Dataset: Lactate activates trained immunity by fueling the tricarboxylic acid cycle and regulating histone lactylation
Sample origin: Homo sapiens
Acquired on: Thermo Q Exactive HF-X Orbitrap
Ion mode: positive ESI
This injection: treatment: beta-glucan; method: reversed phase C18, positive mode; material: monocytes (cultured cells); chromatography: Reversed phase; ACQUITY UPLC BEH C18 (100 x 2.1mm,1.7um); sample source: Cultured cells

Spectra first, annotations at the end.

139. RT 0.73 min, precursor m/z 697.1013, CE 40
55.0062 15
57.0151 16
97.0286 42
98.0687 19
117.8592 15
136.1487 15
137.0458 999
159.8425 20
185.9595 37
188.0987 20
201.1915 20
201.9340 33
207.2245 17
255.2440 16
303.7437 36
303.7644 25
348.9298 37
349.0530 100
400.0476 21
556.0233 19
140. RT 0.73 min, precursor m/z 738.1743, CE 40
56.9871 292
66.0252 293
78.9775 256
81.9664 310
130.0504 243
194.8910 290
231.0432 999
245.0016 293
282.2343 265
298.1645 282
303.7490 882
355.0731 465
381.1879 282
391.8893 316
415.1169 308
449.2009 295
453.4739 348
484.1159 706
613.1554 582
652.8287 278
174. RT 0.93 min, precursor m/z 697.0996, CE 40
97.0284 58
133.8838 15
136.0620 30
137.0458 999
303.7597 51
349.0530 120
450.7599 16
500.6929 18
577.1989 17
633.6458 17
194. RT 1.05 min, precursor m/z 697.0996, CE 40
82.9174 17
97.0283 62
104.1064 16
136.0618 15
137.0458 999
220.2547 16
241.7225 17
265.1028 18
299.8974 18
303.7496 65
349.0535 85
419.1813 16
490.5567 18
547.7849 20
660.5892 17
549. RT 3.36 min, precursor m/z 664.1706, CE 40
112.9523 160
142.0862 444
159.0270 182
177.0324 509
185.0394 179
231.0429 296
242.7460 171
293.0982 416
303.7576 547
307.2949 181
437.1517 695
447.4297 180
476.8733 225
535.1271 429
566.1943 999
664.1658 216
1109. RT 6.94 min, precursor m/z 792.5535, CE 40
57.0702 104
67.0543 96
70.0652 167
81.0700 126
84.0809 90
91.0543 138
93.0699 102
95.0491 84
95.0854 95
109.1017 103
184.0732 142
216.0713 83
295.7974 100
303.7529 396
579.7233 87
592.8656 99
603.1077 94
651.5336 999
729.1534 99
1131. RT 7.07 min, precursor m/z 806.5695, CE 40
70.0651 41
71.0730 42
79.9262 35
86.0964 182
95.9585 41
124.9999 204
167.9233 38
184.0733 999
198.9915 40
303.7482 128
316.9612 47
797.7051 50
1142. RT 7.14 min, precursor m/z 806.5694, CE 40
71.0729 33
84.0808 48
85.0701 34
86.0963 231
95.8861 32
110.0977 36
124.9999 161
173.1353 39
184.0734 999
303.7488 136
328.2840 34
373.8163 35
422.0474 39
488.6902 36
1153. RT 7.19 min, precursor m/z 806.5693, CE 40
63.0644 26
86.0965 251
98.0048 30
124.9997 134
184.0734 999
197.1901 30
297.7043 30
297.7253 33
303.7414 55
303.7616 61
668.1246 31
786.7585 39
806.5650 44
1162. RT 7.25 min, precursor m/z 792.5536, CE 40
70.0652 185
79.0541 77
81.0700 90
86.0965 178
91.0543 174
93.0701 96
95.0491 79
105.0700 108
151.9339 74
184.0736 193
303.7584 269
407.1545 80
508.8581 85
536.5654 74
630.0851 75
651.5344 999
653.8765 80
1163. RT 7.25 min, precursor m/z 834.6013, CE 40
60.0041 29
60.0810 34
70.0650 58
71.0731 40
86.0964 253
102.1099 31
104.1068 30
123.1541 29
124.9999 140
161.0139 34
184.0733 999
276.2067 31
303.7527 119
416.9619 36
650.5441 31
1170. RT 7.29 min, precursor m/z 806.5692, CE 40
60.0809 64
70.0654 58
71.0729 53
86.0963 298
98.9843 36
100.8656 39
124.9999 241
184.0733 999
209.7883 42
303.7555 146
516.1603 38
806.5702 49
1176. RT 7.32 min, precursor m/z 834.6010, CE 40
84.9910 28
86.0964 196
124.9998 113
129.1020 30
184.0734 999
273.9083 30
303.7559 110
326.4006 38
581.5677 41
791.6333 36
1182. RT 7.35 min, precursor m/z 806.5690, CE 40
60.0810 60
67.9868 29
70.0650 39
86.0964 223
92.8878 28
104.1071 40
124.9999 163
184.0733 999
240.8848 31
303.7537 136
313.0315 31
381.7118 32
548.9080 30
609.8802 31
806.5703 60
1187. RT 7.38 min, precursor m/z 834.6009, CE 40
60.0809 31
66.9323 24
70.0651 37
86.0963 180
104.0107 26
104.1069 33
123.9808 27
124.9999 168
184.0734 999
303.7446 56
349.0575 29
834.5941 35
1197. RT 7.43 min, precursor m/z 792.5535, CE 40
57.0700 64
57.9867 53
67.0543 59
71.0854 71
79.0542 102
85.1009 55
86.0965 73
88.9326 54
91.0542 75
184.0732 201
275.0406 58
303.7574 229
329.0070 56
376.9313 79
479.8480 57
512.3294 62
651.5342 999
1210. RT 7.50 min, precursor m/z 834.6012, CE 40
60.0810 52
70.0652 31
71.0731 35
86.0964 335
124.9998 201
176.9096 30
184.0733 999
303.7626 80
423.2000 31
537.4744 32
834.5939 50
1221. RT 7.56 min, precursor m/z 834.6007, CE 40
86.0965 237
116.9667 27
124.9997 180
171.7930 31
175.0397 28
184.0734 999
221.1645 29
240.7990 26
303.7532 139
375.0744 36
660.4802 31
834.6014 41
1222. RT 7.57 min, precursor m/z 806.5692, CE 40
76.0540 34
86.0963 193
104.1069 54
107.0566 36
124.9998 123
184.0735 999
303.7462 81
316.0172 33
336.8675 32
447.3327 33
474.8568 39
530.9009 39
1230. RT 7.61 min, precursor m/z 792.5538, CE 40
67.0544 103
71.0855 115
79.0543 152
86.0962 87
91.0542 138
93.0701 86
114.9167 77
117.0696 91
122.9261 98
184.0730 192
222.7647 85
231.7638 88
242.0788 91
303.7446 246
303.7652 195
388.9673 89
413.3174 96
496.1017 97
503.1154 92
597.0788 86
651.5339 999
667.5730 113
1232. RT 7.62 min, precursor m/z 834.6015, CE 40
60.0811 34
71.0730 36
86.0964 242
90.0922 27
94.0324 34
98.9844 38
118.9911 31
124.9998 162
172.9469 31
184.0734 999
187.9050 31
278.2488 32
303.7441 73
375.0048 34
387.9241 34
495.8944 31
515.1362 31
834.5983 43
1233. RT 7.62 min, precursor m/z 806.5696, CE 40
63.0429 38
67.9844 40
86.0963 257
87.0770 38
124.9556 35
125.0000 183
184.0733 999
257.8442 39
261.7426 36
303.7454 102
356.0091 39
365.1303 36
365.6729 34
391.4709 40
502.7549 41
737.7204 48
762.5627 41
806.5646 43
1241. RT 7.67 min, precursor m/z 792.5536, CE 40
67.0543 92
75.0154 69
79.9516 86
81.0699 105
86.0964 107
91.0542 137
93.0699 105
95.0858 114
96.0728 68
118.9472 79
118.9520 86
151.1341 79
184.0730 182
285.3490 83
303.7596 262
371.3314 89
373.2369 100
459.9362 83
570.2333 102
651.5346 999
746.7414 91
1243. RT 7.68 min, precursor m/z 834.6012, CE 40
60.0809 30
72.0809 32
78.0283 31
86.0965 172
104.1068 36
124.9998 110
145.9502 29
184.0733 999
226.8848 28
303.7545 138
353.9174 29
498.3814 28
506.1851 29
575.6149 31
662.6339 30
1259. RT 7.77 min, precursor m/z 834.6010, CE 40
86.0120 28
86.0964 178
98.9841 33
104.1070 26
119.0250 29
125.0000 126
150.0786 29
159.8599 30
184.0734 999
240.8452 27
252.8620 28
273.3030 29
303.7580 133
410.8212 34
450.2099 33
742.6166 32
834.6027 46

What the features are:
139 (697.1013): The ion is C20H27N8O16P2+. Likely class: Purine nucleotides.
Fragment ions: 97.0286 C5H5O2+; 137.0458 C5H5N4O+
Structure candidates for C10H13N4O8P [2M+H]+, most likely first: Inosine-5'-monophosphate, O=c1nc[nH]c2c1ncn2C1OC(COP(=O)(O)O)C(O)C1O 0.30; not listed 0.70
140 (738.1743): Unassigned.
174 (697.0996): The ion is C20H27N8O16P2+.
Fragment ions: 97.0284 C5H5O2+; 137.0458 C5H5N4O+
Structure candidates for C10H13N4O8P [2M+H]+, most likely first: Inosine-5'-monophosphate, O=c1nc[nH]c2c1ncn2C1OC(COP(=O)(O)O)C(O)C1O 0.30; not listed 0.70
194 (697.0996): The ion is C20H27N8O16P2+. Likely class: Purine nucleotides.
Fragment ions: 97.0283 C5H5O2+; 137.0458 C5H5N4O+
Structure candidates for C10H13N4O8P [2M+H]+, most likely first: Inosine-5'-monophosphate, O=c1nc[nH]c2c1ncn2C1OC(COP(=O)(O)O)C(O)C1O 0.30; not listed 0.70
549 (664.1706): Not annotated.
1109 (792.5535): The ion is C45H79NO8P+. Likely class: Glycerophospholipids.
Fragment ions: 57.0702 C4H9+; 67.0543 C5H7+; 70.0652 C4H8N+; 81.0700 C6H9+; 84.0809 C5H10N+; 91.0543 C7H7+; 93.0699 C7H9+; 95.0491 C6H7O+; 95.0854 C7H11+; 109.1017 C8H13+; 651.5336 C43H71O4+ loss of C2H8NO4P
1131 (806.5695): phosphatidylcholine; PC 38:6; C46H80NO8P; [M+H]+.
Fragment ions: 70.0651 C4H8N+; 86.0964 C5H12N+
1142 (806.5694): Lipid: PC 38:6 (C46H80NO8P, [M+H]+).
Fragment ions: 84.0808 C5H10N+; 86.0963 C5H12N+
1153 (806.5693): phosphatidylcholine; PC 38:6; C46H80NO8P; [M+H]+.
Fragment ions: 86.0965 C5H12N+; 806.5650 C46H81NO8P+ precursor
1162 (792.5536): The ion is C45H79NO8P+. Likely class: Glycerophospholipids.
Fragment ions: 70.0652 C4H8N+; 79.0541 C6H7+; 81.0700 C6H9+; 86.0965 C5H12N+; 91.0543 C7H7+; 93.0701 C7H9+; 95.0491 C6H7O+; 105.0700 C8H9+; 651.5344 C43H71O4+ loss of C2H8NO4P
1163 (834.6013): Level 3: PC 40:6 | C48H84NO8P | [M+H]+.
Fragment ions: 70.0650 C4H8N+; 86.0964 C5H12N+
1170 (806.5692): Fragments are those of a phosphatidylcholine. Mass fits PC 38:6, C46H80NO8P, as [M+H]+.
Fragment ions: 60.0809 C3H10N+; 70.0654 C4H8N+; 86.0963 C5H12N+; 806.5702 C46H81NO8P+ precursor
1176 (834.6010): phosphatidylcholine; PC 40:6; C48H84NO8P; [M+H]+. Only the total of carbons and double bonds is known.
Fragment ions: 86.0964 C5H12N+; 581.5677 C41H73O+
1182 (806.5690): Lipid: PC 38:6 (C46H80NO8P, [M+H]+). Only the total of carbons and double bonds is known.
Fragment ions: 60.0810 C3H10N+; 86.0964 C5H12N+; 806.5703 C46H81NO8P+ precursor
1187 (834.6009): [M+H]+ of PC 40:6, C48H84NO8P (rule-based lipid annotation).
Fragment ions: 86.0963 C5H12N+; 834.5941 C48H85NO8P+ precursor
1197 (792.5535): The ion is C45H79NO8P+. Likely class: Glycerophospholipids.
Fragment ions: 57.0700 C4H9+; 67.0543 C5H7+; 71.0854 C5H11+; 79.0542 C6H7+; 85.1009 C6H13+; 86.0965 C5H12N+; 91.0542 C7H7+; 651.5342 C43H71O4+ loss of C2H8NO4P
1210 (834.6012): [M+H]+ of PC 40:6, C48H84NO8P (rule-based lipid annotation).
Fragment ions: 60.0810 C3H10N+; 86.0964 C5H12N+; 834.5939 C48H85NO8P+ precursor
1221 (834.6007): PC 40:6, C48H84NO8P, [M+H]+; phosphatidylcholine by its class-specific fragments.
Fragment ions: 86.0965 C5H12N+; 834.6014 C48H85NO8P+ precursor
1222 (806.5692): Lipid: PC 38:6 (C46H80NO8P, [M+H]+).
Fragment ions: 86.0963 C5H12N+; 104.1069 C5H14NO+
1230 (792.5538): The ion is C45H79NO8P+.
Fragment ions: 67.0544 C5H7+; 71.0855 C5H11+; 79.0543 C6H7+; 86.0962 C5H12N+; 91.0542 C7H7+; 93.0701 C7H9+; 117.0696 C9H9+; 242.0788 C7H17NO6P+; 413.3174 C24H46O3P+; 651.5339 C43H71O4+ loss of C2H8NO4P
1232 (834.6015): Lipid: PC 40:6 (C48H84NO8P, [M+H]+).
Fragment ions: 86.0964 C5H12N+; 834.5983 C48H85NO8P+ precursor
1233 (806.5696): Fragments are those of a phosphatidylcholine. Mass fits PC 38:6, C46H80NO8P, as [M+H]+.
Fragment ions: 86.0963 C5H12N+; 806.5646 C46H81NO8P+ precursor
1241 (792.5536): The ion is C45H79NO8P+. Likely class: Glycerophospholipids.
Fragment ions: 67.0543 C5H7+; 81.0699 C6H9+; 86.0964 C5H12N+; 91.0542 C7H7+; 93.0699 C7H9+; 95.0858 C7H11+; 118.9520 C2O4P+; 371.3314 C26H43O+; 651.5346 C43H71O4+ loss of C2H8NO4P
1243 (834.6012): Level 3: PC 40:6 | C48H84NO8P | [M+H]+.
Fragment ions: 86.0965 C5H12N+
1259 (834.6010): Lipid: PC 40:6 (C48H84NO8P, [M+H]+).
Fragment ions: 86.0964 C5H12N+; 834.6027 C48H85NO8P+ precursor
